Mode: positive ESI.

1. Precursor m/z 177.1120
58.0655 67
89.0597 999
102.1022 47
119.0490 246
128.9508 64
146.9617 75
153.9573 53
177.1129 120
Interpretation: Ion formula C8H17O4+; adduct and structure open. Confidence 1.00. RT 0.5 min.
Fragment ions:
m/z 89.0597 C4H9O2+ (C4H8O2 lost)
m/z 177.1129 C8H17O4+ (precursor)

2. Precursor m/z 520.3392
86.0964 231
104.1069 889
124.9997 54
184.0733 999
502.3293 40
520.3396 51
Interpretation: Fragments are those of a lysophosphatidylcholine. Mass fits LPC 18:2, C26H50NO7P, as [M+H]+. Double-bond position and branching are not determined. RT 6.0 min.
Fragment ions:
m/z 86.0964 C5H12N+
m/z 104.1069 C5H14NO+
m/z 124.9997 C2H6O4P+
m/z 184.0733 C5H15NO4P+
m/z 502.3293 C26H49NO6P+ (H2O lost)
m/z 520.3396 C26H51NO7P+ (precursor)

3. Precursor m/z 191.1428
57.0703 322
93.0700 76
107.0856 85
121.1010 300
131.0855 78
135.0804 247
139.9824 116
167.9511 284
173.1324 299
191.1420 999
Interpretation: Ion formula C13H19O+; adduct and structure open. Confidence 1.00. RT 4.9 min.
Fragment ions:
m/z 57.0703 C4H9+
m/z 93.0700 C7H9+ (C6H10O lost)
m/z 107.0856 C8H11+ (C5H8O lost)
m/z 121.1010 C9H13+ (C4H6O lost)
m/z 131.0855 C10H11+ (C3H8O lost)
m/z 135.0804 C9H11O+ (C4H8 lost)
m/z 173.1324 C13H17+ (H2O lost)
m/z 191.1420 C13H19O+ (precursor)

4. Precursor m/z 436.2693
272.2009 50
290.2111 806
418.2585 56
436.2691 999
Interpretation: Ion C24H38NO6+, likely [M+H]+ of C24H37NO6; structure open. Confidence 0.76. RT 4.0 min.
Fragment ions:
m/z 272.2009 C18H26NO+
m/z 290.2111 C18H28NO2+
m/z 418.2585 C24H36NO5+ (H2O lost)
m/z 436.2691 C24H38NO6+ (precursor)

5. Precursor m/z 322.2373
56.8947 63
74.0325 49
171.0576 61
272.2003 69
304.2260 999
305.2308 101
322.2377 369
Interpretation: Ion C19H32NO3+, likely [M+H]+ of C19H31NO3; structure open. Confidence 0.93. RT 4.4 min.
Ranked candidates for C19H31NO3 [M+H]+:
0.09 Penicolinate D, COC(=O)c1ccc(CCCCCCCCCCC(C)O)cn1
0.03 CCCCCCCCC1CCC(O)c2[nH]c(C)c(OC)c(=O)c21
0.88 something else
Fragment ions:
m/z 272.2003 C18H26NO+ (CH6O2 lost)
m/z 304.2260 C19H30NO2+ (H2O lost)
m/z 322.2377 C19H32NO3+ (precursor)

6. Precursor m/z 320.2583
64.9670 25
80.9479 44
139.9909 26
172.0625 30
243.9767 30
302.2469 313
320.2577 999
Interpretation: Ion formula C20H34NO2+; adduct and structure open. Confidence 0.98. RT 4.8 min.
Ranked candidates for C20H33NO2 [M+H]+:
0.09 CC(O)C1CCC2C3CCC4NC(=O)CCC4(C)C3CCC12C
0.03 CC12CCCC1C1CCC3CC(=O)NC(CO)CC3(C)C1CC2
0.88 something else
Fragment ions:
m/z 302.2469 C20H32NO+ (H2O lost)
m/z 320.2577 C20H34NO2+ (precursor)

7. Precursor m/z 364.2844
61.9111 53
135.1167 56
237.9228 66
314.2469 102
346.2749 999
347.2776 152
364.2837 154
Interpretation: Ion C22H38NO3+, likely [M+H]+ of C22H37NO3; structure open. Confidence 0.98. RT 5.7 min.
Fragment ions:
m/z 135.1167 C10H15+
m/z 314.2469 C21H32NO+ (CH6O2 lost)
m/z 346.2749 C22H36NO2+ (H2O lost)
m/z 364.2837 C22H38NO3+ (precursor)

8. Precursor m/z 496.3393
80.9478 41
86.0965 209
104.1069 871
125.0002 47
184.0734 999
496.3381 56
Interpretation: [M+H]+ of LPC 16:0, C24H50NO7P (rule-based lipid annotation). Branching and the place of the chain on the backbone are not determined. RT 6.2 min.
Fragment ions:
m/z 86.0965 C5H12N+
m/z 104.1069 C5H14NO+
m/z 125.0002 C2H6O4P+
m/z 184.0734 C5H15NO4P+
m/z 496.3381 C24H51NO7P+ (precursor)

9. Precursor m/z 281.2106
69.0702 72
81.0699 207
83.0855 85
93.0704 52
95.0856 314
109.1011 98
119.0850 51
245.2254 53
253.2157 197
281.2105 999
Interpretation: Ion formula C17H29O3+; adduct and structure open. Confidence 0.99. RT 5.4 min.
Fragment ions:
m/z 69.0702 C5H9+
m/z 81.0699 C6H9+
m/z 83.0855 C6H11+
m/z 93.0704 C7H9+
m/z 95.0856 C7H11+
m/z 109.1011 C8H13+
m/z 119.0850 C9H11+
m/z 253.2157 C16H29O2+ (CO lost)
m/z 281.2105 C17H29O3+ (precursor)

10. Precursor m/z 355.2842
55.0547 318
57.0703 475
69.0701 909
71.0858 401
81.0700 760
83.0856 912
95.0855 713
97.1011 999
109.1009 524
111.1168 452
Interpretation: Ion formula C21H39O4+; adduct and structure open. Confidence 1.00. RT 6.6 min.
Fragment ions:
m/z 55.0547 C4H7+
m/z 57.0703 C4H9+
m/z 69.0701 C5H9+
m/z 71.0858 C5H11+
m/z 81.0700 C6H9+
m/z 83.0856 C6H11+
m/z 95.0855 C7H11+
m/z 97.1011 C7H13+
m/z 109.1009 C8H13+
m/z 111.1168 C8H15+

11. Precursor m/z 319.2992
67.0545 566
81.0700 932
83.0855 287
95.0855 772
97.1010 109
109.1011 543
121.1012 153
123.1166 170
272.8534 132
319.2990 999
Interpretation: Ion formula C22H39O+; adduct and structure open. Likely class: Fatty Acyls. Confidence 1.00. RT 7.7 min.
Fragment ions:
m/z 67.0545 C5H7+
m/z 81.0700 C6H9+
m/z 83.0855 C6H11+
m/z 95.0855 C7H11+
m/z 97.1010 C7H13+
m/z 109.1011 C8H13+
m/z 121.1012 C9H13+
m/z 123.1166 C9H15+
m/z 319.2990 C22H39O+ (precursor)

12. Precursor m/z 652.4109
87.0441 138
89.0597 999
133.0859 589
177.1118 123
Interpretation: [M+NH4]+ of C28H58O15. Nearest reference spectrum HO-PEG14-OH, OCCOCCOCCOCCOCCOCCOCCOCCOCCOCCOCCOCCOCCOCCO; the fit is partial, so an isomer is as likely. RT 3.1 min.
Fragment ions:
m/z 87.0441 C4H7O2+
m/z 89.0597 C4H9O2+
m/z 133.0859 C6H13O3+
m/z 177.1118 C8H17O4+

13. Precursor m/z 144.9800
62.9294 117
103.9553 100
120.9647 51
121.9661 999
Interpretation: Unassigned. RT 10.3 min.

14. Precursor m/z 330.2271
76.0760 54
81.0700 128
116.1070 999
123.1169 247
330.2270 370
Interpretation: Ion C17H32NO5+, likely [M+H]+ of C17H31NO5; structure open. Likely class: Fatty Acyls. Confidence 0.97. RT 2.6 min.
Ranked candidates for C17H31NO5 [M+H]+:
0.09 COCCN1C(C)(C)CC(OC(=O)CCCC(=O)O)CC1(C)C (in silico)
0.06 COCCN1C(C)(C)CC(OC(=O)CCC(=O)OC)CC1(C)C (in silico)
0.85 something else
Fragment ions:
m/z 76.0760 C3H10NO+
m/z 81.0700 C6H9+
m/z 116.1070 C6H14NO+
m/z 123.1169 C9H15+
m/z 330.2270 C17H32NO5+ (precursor)

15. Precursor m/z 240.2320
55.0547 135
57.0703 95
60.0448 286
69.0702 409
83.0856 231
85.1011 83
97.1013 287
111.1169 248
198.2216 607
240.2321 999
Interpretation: Ion formula C15H30NO+; adduct and structure open. Confidence 1.00. RT 11.8 min.
Fragment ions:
m/z 55.0547 C4H7+
m/z 57.0703 C4H9+
m/z 60.0448 C2H6NO+
m/z 69.0702 C5H9+
m/z 83.0856 C6H11+
m/z 85.1011 C6H13+
m/z 97.1013 C7H13+
m/z 111.1169 C8H15+
m/z 198.2216 C13H28N+ (C2H2O lost)
m/z 240.2321 C15H30NO+ (precursor)

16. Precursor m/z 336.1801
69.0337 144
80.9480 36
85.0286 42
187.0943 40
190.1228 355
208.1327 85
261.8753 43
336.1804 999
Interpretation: Ion formula C18H26NO5+; adduct and structure open. Confidence 0.98. RT 2.7 min.
Fragment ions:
m/z 69.0337 C4H5O+
m/z 85.0286 C4H5O2+
m/z 190.1228 C12H16NO+
m/z 208.1327 C12H18NO2+
m/z 336.1804 C18H26NO5+ (precursor)

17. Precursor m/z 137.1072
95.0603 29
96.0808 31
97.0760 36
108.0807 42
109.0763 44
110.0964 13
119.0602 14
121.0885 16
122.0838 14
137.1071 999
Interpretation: Ion formula C8H13N2+; adduct and structure open. Confidence 0.98. RT 11.8 min.
Fragment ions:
m/z 95.0603 C5H7N2+ (C3H6 lost)
m/z 96.0808 C6H10N+ (C2H3N lost)
m/z 97.0760 C5H9N2+ (C3H4 lost)
m/z 108.0807 C7H10N+ (CH3N lost)
m/z 109.0763 C6H9N2+ (C2H4 lost)
m/z 110.0964 C7H12N+ (HCN lost)
m/z 121.0885 C8H11N+•
m/z 122.0838 C7H10N2+•
m/z 137.1071 C8H13N2+ (precursor)

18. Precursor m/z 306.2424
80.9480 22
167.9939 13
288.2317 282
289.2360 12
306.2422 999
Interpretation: Ion formula C19H32NO2+; adduct and structure open. Confidence 0.99. RT 4.6 min.
Fragment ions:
m/z 288.2317 C19H30NO+ (H2O lost)
m/z 306.2422 C19H32NO2+ (precursor)

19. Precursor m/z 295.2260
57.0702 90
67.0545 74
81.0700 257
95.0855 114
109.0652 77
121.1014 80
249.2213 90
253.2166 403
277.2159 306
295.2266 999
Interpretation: Ion formula C18H31O3+; adduct and structure open. Confidence 0.98. RT 6.6 min.
Fragment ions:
m/z 57.0702 C4H9+
m/z 67.0545 C5H7+
m/z 81.0700 C6H9+
m/z 95.0855 C7H11+
m/z 109.0652 C7H9O+
m/z 121.1014 C9H13+
m/z 249.2213 C17H29O+ (CH2O2 lost)
m/z 253.2166 C16H29O2+ (C2H2O lost)
m/z 277.2159 C18H29O2+ (H2O lost)
m/z 295.2266 C18H31O3+ (precursor)

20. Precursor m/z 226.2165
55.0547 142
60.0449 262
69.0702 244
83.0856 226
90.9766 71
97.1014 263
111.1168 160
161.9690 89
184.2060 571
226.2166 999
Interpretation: Ion formula C14H28NO+; adduct and structure open. Confidence 1.00. RT 11.8 min.
Fragment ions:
m/z 55.0547 C4H7+
m/z 60.0449 C2H6NO+
m/z 69.0702 C5H9+
m/z 83.0856 C6H11+
m/z 97.1014 C7H13+
m/z 111.1168 C8H15+
m/z 184.2060 C12H26N+ (C2H2O lost)
m/z 226.2166 C14H28NO+ (precursor)

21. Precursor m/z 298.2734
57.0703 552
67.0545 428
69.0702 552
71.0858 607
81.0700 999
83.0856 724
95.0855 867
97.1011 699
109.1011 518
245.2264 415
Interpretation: Ion formula C18H36NO2+; adduct and structure open. Confidence 1.00. RT 5.4 min.
Fragment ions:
m/z 57.0703 C4H9+
m/z 67.0545 C5H7+
m/z 69.0702 C5H9+
m/z 71.0858 C5H11+
m/z 81.0700 C6H9+
m/z 83.0856 C6H11+
m/z 95.0855 C7H11+
m/z 97.1011 C7H13+
m/z 109.1011 C8H13+
m/z 245.2264 C18H29+ (2 H2O + NH3 lost)

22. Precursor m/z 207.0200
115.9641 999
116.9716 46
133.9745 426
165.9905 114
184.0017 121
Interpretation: No confident match or formula. RT 11.6 min.

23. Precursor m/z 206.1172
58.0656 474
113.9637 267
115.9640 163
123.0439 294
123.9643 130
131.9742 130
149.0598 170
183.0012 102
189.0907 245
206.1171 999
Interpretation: Ion formula C12H16NO2+; adduct and structure open. Confidence 0.99. RT 11.8 min.
Fragment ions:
m/z 58.0656 C3H8N+
m/z 123.0439 C7H7O2+ (C5H9N lost)
m/z 149.0598 C9H9O2+ (C3H7N lost)
m/z 189.0907 C12H13O2+ (NH3 lost)
m/z 206.1171 C12H16NO2+ (precursor)

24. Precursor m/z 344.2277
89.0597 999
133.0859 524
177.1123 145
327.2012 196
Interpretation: Best structure, with high confidence: heptaethylene glycol, OCCOCCOCCOCCOCCOCCOCCO (C14H30O8, [M+NH4]+). Likely class: Organooxygen compounds. Confidence 0.96. RT 2.2 min.
Ranked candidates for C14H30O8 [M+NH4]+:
0.96 heptaethylene glycol, OCCOCCOCCOCCOCCOCCOCCO
0.04 something else
Fragment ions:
m/z 89.0597 C4H9O2+ (*CCOCCO)
m/z 133.0859 C6H13O3+ (*CCOCCOCCO)
m/z 177.1123 C8H17O4+ (*CCOCCOCCOCCO)
m/z 327.2012 C14H31O8+ (NH3 lost)

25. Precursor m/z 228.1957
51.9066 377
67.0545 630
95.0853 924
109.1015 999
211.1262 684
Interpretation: Ion formula C13H26NO2+; adduct and structure open. Confidence 0.98. RT 8.2 min.
Fragment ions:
m/z 67.0545 C5H7+
m/z 95.0853 C7H11+
m/z 109.1015 C8H13+

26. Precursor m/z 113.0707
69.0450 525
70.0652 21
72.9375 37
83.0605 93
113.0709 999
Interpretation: Ion formula C5H9N2O+; adduct and structure open. Confidence 1.00. RT 11.7 min.
Ranked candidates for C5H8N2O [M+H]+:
0.42 OCCn1ccnc1
0.58 something else
Fragment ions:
m/z 69.0450 C3H5N2+ (C2H4O lost)
m/z 70.0652 C4H8N+ (HNCO lost)
m/z 83.0605 C4H7N2+ (CH2O lost)
m/z 113.0709 C5H9N2O+ (precursor)

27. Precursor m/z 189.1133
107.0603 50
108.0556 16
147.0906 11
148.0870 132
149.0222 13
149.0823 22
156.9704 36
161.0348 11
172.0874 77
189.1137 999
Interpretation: Ion formula C10H13N4+; adduct and structure open. Confidence 1.00. RT 11.8 min.
Fragment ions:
m/z 107.0603 C6H7N2+ (C4H6N2 lost)
m/z 108.0556 C5H6N3+ (C5H7N lost)
m/z 147.0906 C9H11N2+ (CH2N2 lost)
m/z 148.0870 C8H10N3+ (C2H3N lost)
m/z 149.0823 C7H9N4+ (C3H4 lost)
m/z 172.0874 C10H10N3+ (NH3 lost)
m/z 189.1137 C10H13N4+ (precursor)

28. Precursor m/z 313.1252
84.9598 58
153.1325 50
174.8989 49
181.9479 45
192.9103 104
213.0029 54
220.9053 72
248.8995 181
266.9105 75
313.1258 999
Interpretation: Not annotated. RT 2.2 min.

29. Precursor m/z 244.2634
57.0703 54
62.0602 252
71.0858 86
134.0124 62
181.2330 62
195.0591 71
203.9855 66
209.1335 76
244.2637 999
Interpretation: Ion C15H34NO+, likely [M+H]+ of C15H33NO; structure open. Confidence 0.95. RT 5.3 min.
Ranked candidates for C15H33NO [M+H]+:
0.28 laurixamine, CCCCCCCCCCCCOCCCN
0.72 something else
Fragment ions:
m/z 57.0703 C4H9+
m/z 62.0602 C2H8NO+
m/z 71.0858 C5H11+
m/z 244.2637 C15H34NO+ (precursor)

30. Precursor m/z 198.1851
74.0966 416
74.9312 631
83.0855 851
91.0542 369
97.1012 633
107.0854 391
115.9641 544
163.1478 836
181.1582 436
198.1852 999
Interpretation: Ion formula C12H24NO+; adduct and structure open. Confidence 1.00. RT 4.3 min.
Ranked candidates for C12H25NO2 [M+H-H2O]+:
0.07 3-hydroxydodecanamide, CCCCCCCCCC(O)CC(N)=O
0.03 CCCCCCC(O)CCCCC(N)=O (in silico)
0.90 something else
Fragment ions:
m/z 74.0966 C4H12N+
m/z 83.0855 C6H11+
m/z 91.0542 C7H7+
m/z 97.1012 C7H13+
m/z 107.0854 C8H11+ (C4H13NO lost)
m/z 163.1478 C12H19+ (H2O + NH3 lost)
m/z 181.1582 C12H21O+ (NH3 lost)
m/z 198.1852 C12H24NO+ (precursor)

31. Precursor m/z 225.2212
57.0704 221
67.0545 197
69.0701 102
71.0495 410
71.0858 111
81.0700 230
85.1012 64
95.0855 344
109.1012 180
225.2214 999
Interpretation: Ion formula C15H29O+; adduct and structure open. Confidence 1.00. RT 7.0 min.
Fragment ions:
m/z 57.0704 C4H9+
m/z 67.0545 C5H7+
m/z 69.0701 C5H9+
m/z 71.0495 C4H7O+
m/z 71.0858 C5H11+
m/z 81.0700 C6H9+
m/z 85.1012 C6H13+
m/z 95.0855 C7H11+
m/z 109.1012 C8H13+
m/z 225.2214 C15H29O+ (precursor)

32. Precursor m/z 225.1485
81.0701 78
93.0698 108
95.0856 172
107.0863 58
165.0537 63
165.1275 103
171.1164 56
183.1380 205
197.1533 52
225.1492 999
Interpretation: Ion formula C13H21O3+; adduct and structure open. Confidence 0.99. RT 3.8 min.
Fragment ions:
m/z 81.0701 C6H9+
m/z 93.0698 C7H9+
m/z 95.0856 C7H11+
m/z 107.0863 C8H11+
m/z 165.1275 C11H17O+ (C2H4O2 lost)
m/z 171.1164 C13H15+ (3 H2O lost)
m/z 183.1380 C11H19O2+ (C2H2O lost)
m/z 197.1533 C12H21O2+ (CO lost)
m/z 225.1492 C13H21O3+ (precursor)

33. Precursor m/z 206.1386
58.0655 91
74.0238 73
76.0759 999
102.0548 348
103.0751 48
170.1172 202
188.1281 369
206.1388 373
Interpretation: [M+H]+, C9H19NO4, CC(C)(CO)C(O)C(=O)NCCCO, Dexpanthenol [level 2]. Class: Lipids and lipid-like molecules > Fatty Acyls. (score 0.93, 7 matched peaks). RT 0.5 min.
Fragment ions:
m/z 58.0655 C3H8N+
m/z 74.0238 C2H4NO2+
m/z 76.0759 C3H10NO+
m/z 102.0548 C4H8NO2+ (*C(=O)NCCCO)
m/z 103.0751 C5H11O2+ (*C(O)C(C)(C)CO)
m/z 170.1172 C9H16NO2+ (2 H2O lost)
m/z 188.1281 C9H18NO3+ (H2O lost)
m/z 206.1388 C9H20NO4+ (precursor)

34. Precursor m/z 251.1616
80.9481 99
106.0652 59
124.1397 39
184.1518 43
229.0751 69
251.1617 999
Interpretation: No annotation. RT 3.5 min.

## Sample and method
Acquired on: Q Exactive
Sample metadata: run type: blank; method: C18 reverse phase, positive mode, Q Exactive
Dataset: ONR Primary - Rat - plasma
Repository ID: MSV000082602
